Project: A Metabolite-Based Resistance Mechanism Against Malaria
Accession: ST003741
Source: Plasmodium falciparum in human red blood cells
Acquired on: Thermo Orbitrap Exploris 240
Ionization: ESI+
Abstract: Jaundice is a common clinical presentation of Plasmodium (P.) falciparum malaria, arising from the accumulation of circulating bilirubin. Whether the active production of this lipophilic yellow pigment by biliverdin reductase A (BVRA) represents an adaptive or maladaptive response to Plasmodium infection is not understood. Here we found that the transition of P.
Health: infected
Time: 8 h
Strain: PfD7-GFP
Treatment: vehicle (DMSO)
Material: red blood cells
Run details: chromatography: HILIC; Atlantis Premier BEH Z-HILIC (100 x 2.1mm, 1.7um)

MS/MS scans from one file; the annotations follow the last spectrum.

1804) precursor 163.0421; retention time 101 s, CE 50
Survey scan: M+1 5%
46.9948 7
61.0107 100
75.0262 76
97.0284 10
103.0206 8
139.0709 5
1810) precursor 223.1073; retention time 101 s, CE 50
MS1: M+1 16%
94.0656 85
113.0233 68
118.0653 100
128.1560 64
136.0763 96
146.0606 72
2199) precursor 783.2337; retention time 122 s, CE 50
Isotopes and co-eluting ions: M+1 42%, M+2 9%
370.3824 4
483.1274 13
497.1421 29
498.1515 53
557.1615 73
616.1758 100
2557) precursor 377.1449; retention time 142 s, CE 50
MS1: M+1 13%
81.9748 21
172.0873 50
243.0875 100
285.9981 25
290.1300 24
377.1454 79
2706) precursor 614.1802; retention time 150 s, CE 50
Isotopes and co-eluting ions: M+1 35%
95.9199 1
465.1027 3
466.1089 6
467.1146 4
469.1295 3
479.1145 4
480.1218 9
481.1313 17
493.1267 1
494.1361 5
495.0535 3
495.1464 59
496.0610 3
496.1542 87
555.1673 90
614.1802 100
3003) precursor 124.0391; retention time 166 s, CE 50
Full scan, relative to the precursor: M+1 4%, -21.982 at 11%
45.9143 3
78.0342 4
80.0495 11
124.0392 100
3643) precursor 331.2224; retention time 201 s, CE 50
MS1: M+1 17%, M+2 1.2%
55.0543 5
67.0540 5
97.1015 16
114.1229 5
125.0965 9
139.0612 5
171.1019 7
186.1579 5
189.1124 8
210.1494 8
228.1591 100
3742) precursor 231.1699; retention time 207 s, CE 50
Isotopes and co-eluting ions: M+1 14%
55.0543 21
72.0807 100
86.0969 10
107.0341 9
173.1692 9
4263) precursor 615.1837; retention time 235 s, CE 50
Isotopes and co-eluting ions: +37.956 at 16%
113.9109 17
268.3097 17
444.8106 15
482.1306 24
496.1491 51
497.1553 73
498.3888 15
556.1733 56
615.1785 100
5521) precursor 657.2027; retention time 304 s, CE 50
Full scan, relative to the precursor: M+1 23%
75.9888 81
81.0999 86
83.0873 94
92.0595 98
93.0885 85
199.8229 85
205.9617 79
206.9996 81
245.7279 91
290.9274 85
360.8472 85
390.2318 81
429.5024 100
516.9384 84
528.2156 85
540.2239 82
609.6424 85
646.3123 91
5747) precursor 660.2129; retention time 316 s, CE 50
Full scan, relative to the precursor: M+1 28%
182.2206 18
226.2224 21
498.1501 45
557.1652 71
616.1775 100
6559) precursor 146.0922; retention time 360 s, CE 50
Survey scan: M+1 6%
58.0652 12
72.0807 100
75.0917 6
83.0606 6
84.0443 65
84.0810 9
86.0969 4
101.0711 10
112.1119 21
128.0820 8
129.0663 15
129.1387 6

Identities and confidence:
1804 (163.0421): Ion formula C6H11O3S+; adduct and structure open.
Assigned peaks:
103.0206 = C4H7OS+ loss of C2H4O2
97.0284 = C5H5O2+ loss of CH6OS
75.0262 = C3H7S+ loss of C3H4O3
61.0107 = C2H5S+
46.9948 = CH3S+
Possible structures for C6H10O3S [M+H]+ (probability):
CSC(=O)C(C)OC(C)=O 0.10
not listed 0.90
1810 (223.1073): Ion formula C11H15N2O3+; adduct and structure open.
Assigned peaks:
146.0606 = C9H8NO+ loss of C2H7NO2
136.0763 = C8H10NO+ loss of C3H5NO2
118.0653 = C8H8N+
113.0233 = C5H5O3+
94.0656 = C6H8N+
2199 (783.2337): Not annotated.
2557 (377.1449): Riboflavin, Cc1cc2nc3c(=O)[nH]c(=O)nc-3n(CC(O)C(O)C(O)CO)c2cc1C or a close isomer (C17H20N4O6, [M+H]+).
Assigned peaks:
377.1454 = precursor
243.0875 = C12H11N4O2+
172.0873 = C10H10N3+
Possible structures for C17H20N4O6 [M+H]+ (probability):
Riboflavin, Cc1cc2nc3c(=O)[nH]c(=O)nc-3n(CC(O)C(O)C(O)CO)c2cc1C 0.48
Cc1ccc2c(nc3c(=O)[nH]c(=O)nc-3n2CC(O)C(O)C(O)CO)c1C 0.16
Cc1cccc2c1nc1c(=O)n(C)c(=O)nc-1n2CC(O)C(O)C(O)CO 0.04
Cc1ccc2nc3c(=O)[nH]c(=O)nc-3n(CC(O)C(O)C(O)CO)c2c1C 0.04
not listed 0.28
2706 (614.1802): No annotation.
3003 (124.0391): Ion formula C6H6NO2+; adduct and structure open. Possibly formed in the source.
Assigned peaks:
124.0392 = precursor
80.0495 = C5H6N+ loss of CO2
78.0342 = C5H4N+ loss of CH2O2
3643 (331.2224): Ion formula C16H31N2O5+; adduct and structure open.
Assigned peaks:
228.1591 = C12H22NO3+
210.1494 = C12H20NO2+
189.1124 = C9H17O4+
171.1019 = C9H15O3+
125.0965 = C8H13O+
97.1015 = C7H13+
67.0540 = C5H7+
55.0543 = C4H7+
3742 (231.1699): Likely formula C11H22N2O3 ([M+H]+, ion C11H23N2O3+). Likely class: Carboxylic acids and derivatives.
Assigned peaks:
86.0969 = C5H12N+
72.0807 = C4H10N+
55.0543 = C4H7+
Possible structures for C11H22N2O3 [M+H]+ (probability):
Valylleucine, CC(C)CC(NC(=O)C(N)C(C)C)C(=O)O 0.08
ValylIsoleucine, CCC(C)C(NC(=O)C(N)C(C)C)C(=O)O 0.05
not listed 0.87
4263 (615.1837): Unassigned.
5521 (657.2027): No confident match or formula.
5747 (660.2129): Ion C28H29F3N9O7+; neutral C28H28F3N9O7, RDBE 18; structure open.
Assigned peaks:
616.1775 = C27H25F3N7O7+ loss of CH4N2
6559 (146.0922): Ion formula C5H12N3O2+; adduct and structure open. Likely class: Carboxylic acids and derivatives.
Assigned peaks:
129.0663 = C5H9N2O2+ loss of NH3
128.0820 = C5H10N3O+ loss of H2O
101.0711 = C4H9N2O+ loss of CH3NO
84.0443 = C4H6NO+ loss of CH6N2O
83.0606 = C4H7N2+ loss of CH5NO2
75.0917 = C3H11N2+ loss of C2HNO2
72.0807 = C4H10N+ loss of CH2N2O2
58.0652 = C3H8N+ loss of C2H4N2O2
